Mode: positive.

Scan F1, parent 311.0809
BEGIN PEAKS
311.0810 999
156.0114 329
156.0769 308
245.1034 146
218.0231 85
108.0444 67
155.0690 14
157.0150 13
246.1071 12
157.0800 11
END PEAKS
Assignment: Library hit: Sulfadimethoxine; C12H14N4O4S; [M+H]+; COc1cc(NS(=O)(=O)c2ccc(N)cc2)nc(OC)n1. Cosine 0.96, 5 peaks. Elutes at 233 s.
Peak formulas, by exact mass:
  m/z 311.0810 C12H15N4O4S+ (precursor)
  m/z 245.1034 C12H13N4O2+ loss of H2O2S
  m/z 218.0231 C6H8N3O4S+ loss of C6H7N
  m/z 156.0769 C6H10N3O2+
  m/z 156.0114 C6H6NO2S+
  m/z 108.0444 C6H6NO+

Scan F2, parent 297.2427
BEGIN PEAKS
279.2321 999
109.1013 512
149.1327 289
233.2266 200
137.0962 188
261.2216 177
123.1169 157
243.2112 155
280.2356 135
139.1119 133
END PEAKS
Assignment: The ion is C18H33O3+. Elutes at 436 s.
Peak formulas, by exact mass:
  m/z 279.2321 C18H31O2+ loss of H2O
  m/z 261.2216 C18H29O+ loss of 2 H2O
  m/z 243.2112 C18H27+ loss of 3 H2O
  m/z 233.2266 C17H29+ loss of CH2O2 + H2O
  m/z 149.1327 C11H17+
  m/z 139.1119 C9H15O+
  m/z 137.0962 C9H13O+
  m/z 123.1169 C9H15+
  m/z 109.1013 C8H13+

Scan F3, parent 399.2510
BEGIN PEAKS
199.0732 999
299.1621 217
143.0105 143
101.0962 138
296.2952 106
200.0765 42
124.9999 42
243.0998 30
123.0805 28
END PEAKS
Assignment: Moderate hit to Tri(butoxyethyl)phosphate, CCCCOCCOP(=O)(OCCOCCCC)OCCOCCCC; C18H39O7P as [M+H]+. The formula is firmer than the structure. Compound class: Organic phosphoric acids and derivatives. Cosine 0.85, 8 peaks. Elutes at 451 s.
Peak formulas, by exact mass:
  m/z 299.1621 C12H28O6P+
  m/z 243.0998 C8H20O6P+
  m/z 199.0732 C6H16O5P+
  m/z 143.0105 C2H8O5P+
  m/z 124.9999 C2H6O4P+

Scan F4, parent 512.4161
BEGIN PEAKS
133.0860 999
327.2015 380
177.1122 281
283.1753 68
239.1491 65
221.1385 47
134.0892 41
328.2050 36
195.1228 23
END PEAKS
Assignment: Likely formula C26H54O8 ([M+NH4]+, ion C26H58NO8+). Class: Organooxygen compounds. Elutes at 467 s.
Peak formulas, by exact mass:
  m/z 327.2015 C14H31O8+
  m/z 283.1753 C12H27O7+
  m/z 239.1491 C10H23O6+
  m/z 221.1385 C10H21O5+
  m/z 177.1122 C8H17O4+
  m/z 133.0860 C6H13O3+
Candidates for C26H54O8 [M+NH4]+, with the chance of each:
  Dodecylheptaglycol, CCCCCCCCCCCCOCCOCCOCCOCCOCCOCCOCCO 38%
  CCCCCCCCCCC(C)OCCOCCOCCOCCOCCOCCOCCO (in silico) 4%
  CCCCCCCC(CCCC)OCCOCCOCCOCCOCCOCCOCCO 4%
  not listed 54%

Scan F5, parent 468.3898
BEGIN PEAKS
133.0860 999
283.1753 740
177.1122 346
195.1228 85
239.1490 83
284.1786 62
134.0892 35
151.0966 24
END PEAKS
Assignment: Likely formula C24H50O7 ([M+NH4]+, ion C24H54NO7+). Elutes at 468 s.
Peak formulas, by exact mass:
  m/z 283.1753 C12H27O7+
  m/z 239.1490 C10H23O6+
  m/z 195.1228 C8H19O5+
Candidates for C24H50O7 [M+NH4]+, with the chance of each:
  Hexaethylene glycol monododecyl ether, CCCCCCCCCCCCOCCOCCOCCOCCOCCOCCO 30%
  CCCCCCCCCCC(C)OCCOCCOCCOCCOCCOCCO (in silico) 7%
  CC(C)CC(C)CC(CC(C)C)OCCOCCOCCOCCOCCOCCO 7%
  not listed 56%

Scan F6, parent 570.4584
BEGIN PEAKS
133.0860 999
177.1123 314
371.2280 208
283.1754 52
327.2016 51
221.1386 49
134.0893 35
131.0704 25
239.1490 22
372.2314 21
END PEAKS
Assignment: Likely formula C29H60O9 ([M+NH4]+, ion C29H64NO9+). Class: Organooxygen compounds. Elutes at 481 s.
Peak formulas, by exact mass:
  m/z 371.2280 C16H35O9+
  m/z 327.2016 C14H31O8+
  m/z 283.1754 C12H27O7+
  m/z 221.1386 C10H21O5+
  m/z 177.1123 C8H17O4+
  m/z 133.0860 C6H13O3+
Candidates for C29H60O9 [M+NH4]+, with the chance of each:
  CCCCCCCCCCCC(C)OCCOCCOCCOCCOCCOCCOCCOCCO 27%
  CCCCCCCCCCCCCOCCOCCOCCOCCOCCOCCOCCOCCO 18%
  not listed 55%

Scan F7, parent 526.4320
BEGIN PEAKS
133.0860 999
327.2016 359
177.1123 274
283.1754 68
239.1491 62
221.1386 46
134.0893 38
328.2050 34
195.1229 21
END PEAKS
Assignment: Likely formula C27H56O8 ([M+NH4]+, ion C27H60NO8+). Class: Organooxygen compounds. Elutes at 482 s.
Peak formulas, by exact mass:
  m/z 327.2016 C14H31O8+
  m/z 283.1754 C12H27O7+
  m/z 239.1491 C10H23O6+
Candidates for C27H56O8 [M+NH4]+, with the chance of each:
  CCCCCCCCCCCCCOCCOCCOCCOCCOCCOCCOCCO 17%
  CCCCCCCCCCCC(C)OCCOCCOCCOCCOCCOCCOCCO (in silico) 9%
  not listed 74%

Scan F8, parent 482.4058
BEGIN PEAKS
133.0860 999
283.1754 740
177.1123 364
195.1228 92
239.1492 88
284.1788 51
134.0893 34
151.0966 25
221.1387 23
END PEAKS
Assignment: Likely formula C25H52O7 ([M+NH4]+, ion C25H56NO7+). Class: Organooxygen compounds. Elutes at 483 s.
Peak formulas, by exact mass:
  m/z 283.1754 C12H27O7+
  m/z 239.1492 C10H23O6+
  m/z 195.1228 C8H19O5+
Candidates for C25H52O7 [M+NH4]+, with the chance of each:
  CCCCCCCCCCCCCOCCOCCOCCOCCOCCOCCO 24%
  CCCCCCCCCCCC(C)OCCOCCOCCOCCOCCOCCO (in silico) 8%
  not listed 68%

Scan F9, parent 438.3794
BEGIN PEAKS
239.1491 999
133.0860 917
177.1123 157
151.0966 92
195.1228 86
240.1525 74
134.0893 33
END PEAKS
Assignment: Likely formula C23H48O6 ([M+NH4]+, ion C23H52NO6+). Class: Organooxygen compounds. Elutes at 484 s.
Peak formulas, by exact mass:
  m/z 239.1491 C10H23O6+
  m/z 195.1228 C8H19O5+
  m/z 151.0966 C6H15O4+
Candidates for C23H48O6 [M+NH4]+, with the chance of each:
  2-[2-[2-[2-(2-tridecoxyethoxy)ethoxy]ethoxy]ethoxy]ethanol, CCCCCCCCCCCCCOCCOCCOCCOCCOCCO 13%
  CCCCCCCCCCCC(C)OCCOCCOCCOCCOCCO (in silico) 12%
  not listed 75%

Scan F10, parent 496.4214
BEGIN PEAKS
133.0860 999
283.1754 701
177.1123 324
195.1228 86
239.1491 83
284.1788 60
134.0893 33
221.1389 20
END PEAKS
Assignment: Likely formula C26H54O7 ([M+NH4]+, ion C26H58NO7+). Class: Organooxygen compounds. Elutes at 496 s.
Peak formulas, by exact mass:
  m/z 283.1754 C12H27O7+
  m/z 239.1491 C10H23O6+
  m/z 195.1228 C8H19O5+
Candidates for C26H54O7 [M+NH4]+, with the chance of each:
  3,6,9,12,15,18-Hexaoxadotriacontan-1-ol, CCCCCCCCCCCCCCOCCOCCOCCOCCOCCOCCO 43%
  CCCCCCCCCCCCC(C)OCCOCCOCCOCCOCCOCCO (in silico) 7%
  not listed 50%

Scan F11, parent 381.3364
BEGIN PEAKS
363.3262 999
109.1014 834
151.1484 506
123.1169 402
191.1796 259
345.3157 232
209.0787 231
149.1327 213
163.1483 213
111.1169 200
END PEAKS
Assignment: Likely formula C24H44O3 ([M+H]+, ion C24H45O3+). Elutes at 498 s.
Peak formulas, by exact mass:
  m/z 363.3262 C24H43O2+ loss of H2O
  m/z 345.3157 C24H41O+ loss of 2 H2O
  m/z 191.1796 C14H23+
  m/z 163.1483 C12H19+
  m/z 151.1484 C11H19+
  m/z 149.1327 C11H17+
  m/z 123.1169 C9H15+
  m/z 111.1169 C8H15+
  m/z 109.1014 C8H13+

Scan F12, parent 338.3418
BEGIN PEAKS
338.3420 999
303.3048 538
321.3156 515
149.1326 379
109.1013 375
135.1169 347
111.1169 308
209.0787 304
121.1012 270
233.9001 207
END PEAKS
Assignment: C22H43NO, [M+H]+: FA 22:1 amide or an isomer (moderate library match). The chain is known only by its carbons and double bonds. Compound class: fatty acid amide. Elutes at 500 s.
Peak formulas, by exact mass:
  m/z 338.3420 C22H44NO+ (precursor)
  m/z 321.3156 C22H41O+ loss of NH3
  m/z 303.3048 C22H39+ loss of H2O + NH3
  m/z 149.1326 C11H17+
  m/z 135.1169 C10H15+
  m/z 111.1169 C8H15+
  m/z 109.1013 C8H13+

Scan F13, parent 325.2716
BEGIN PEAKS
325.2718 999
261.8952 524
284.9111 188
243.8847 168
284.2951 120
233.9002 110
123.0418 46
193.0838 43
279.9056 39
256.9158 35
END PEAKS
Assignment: No annotation. Elutes at 504 s.

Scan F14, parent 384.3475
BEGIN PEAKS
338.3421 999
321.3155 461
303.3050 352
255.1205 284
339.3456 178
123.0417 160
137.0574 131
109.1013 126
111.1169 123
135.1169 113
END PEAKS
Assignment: Likely formula C23H45NO3 ([M+H]+, ion C23H46NO3+). Elutes at 510 s.
Peak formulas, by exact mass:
  m/z 338.3421 C22H44NO+ loss of CH2O2
  m/z 321.3155 C22H41O+ loss of CH5NO2
  m/z 303.3050 C22H39+ loss of CH7NO3
  m/z 135.1169 C10H15+
  m/z 111.1169 C8H15+
  m/z 109.1013 C8H13+

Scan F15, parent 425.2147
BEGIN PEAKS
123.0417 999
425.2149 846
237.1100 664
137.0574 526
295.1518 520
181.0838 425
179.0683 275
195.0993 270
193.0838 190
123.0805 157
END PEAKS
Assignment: Likely formula C20H34O8 ([M+Na]+, ion C20H34NaO8+). Elutes at 510 s.
Peak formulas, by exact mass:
  m/z 425.2149 C20H34NaO8+ (precursor)
  m/z 295.1518 C14H24NaO5+
  m/z 237.1100 C11H18NaO4+
  m/z 195.0993 C9H16NaO3+
  m/z 193.0838 C9H14NaO3+
  m/z 181.0838 C8H14NaO3+
  m/z 179.0683 C8H12NaO3+
  m/z 137.0574 C6H10NaO2+

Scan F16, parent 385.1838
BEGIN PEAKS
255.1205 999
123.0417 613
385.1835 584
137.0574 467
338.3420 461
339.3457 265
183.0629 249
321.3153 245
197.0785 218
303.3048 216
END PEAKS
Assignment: Likely formula C17H30O8 ([M+Na]+, ion C17H30NaO8+). Elutes at 511 s.
Peak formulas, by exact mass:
  m/z 385.1835 C17H30NaO8+ (precursor)
  m/z 255.1205 C11H20NaO5+
  m/z 197.0785 C8H14NaO4+
  m/z 183.0629 C7H12NaO4+
  m/z 137.0574 C6H10NaO2+

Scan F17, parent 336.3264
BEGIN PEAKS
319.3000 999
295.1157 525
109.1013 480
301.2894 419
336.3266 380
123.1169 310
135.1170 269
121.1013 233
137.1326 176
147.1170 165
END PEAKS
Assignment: The ion is C22H42NO+. Elutes at 519 s.
Peak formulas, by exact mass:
  m/z 336.3266 C22H42NO+ (precursor)
  m/z 319.3000 C22H39O+ loss of NH3
  m/z 301.2894 C22H37+ loss of H2O + NH3
  m/z 147.1170 C11H15+
  m/z 137.1326 C10H17+
  m/z 135.1170 C10H15+
  m/z 123.1169 C9H15+
  m/z 109.1013 C8H13+

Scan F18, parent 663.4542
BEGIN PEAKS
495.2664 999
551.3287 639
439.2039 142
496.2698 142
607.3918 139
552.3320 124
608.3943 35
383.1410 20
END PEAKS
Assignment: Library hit: Tris(2,4-di-tert-butylphenyl)phosphate; C42H63O4P; [M+H]+; CC(C)(C)c1ccc(OP(=O)(Oc2ccc(C(C)(C)C)cc2C(C)(C)C)Oc2ccc(C(C)(C)C)cc2C(C)(C)C)c(C(C)(C)C)c1. Stereochemistry is not determined. Belongs to Organic acids and derivatives / Organic phosphoric acids and derivatives. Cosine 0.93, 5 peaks. Elutes at 522 s.
Peak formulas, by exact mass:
  m/z 607.3918 C38H56O4P+ loss of C4H8
  m/z 551.3287 C34H48O4P+
  m/z 495.2664 C30H40O4P+
  m/z 439.2039 C26H32O4P+
  m/z 383.1410 C22H24O4P+

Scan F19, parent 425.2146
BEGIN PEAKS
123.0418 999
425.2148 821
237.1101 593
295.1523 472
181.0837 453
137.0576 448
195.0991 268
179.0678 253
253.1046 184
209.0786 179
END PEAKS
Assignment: Likely formula C20H34O8 ([M+Na]+, ion C20H34NaO8+). Elutes at 555 s.
Peak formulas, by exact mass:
  m/z 425.2148 C20H34NaO8+ (precursor)
  m/z 295.1523 C14H24NaO5+
  m/z 253.1046 C11H18NaO5+
  m/z 237.1101 C11H18NaO4+
  m/z 209.0786 C9H14NaO4+
  m/z 195.0991 C9H16NaO3+
  m/z 181.0837 C8H14NaO3+
  m/z 179.0678 C8H12NaO3+
  m/z 137.0576 C6H10NaO2+

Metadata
MS platform: Q Exactive
Method: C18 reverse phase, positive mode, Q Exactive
Run type: blank
Study: Populus trees 153 microbial isolates
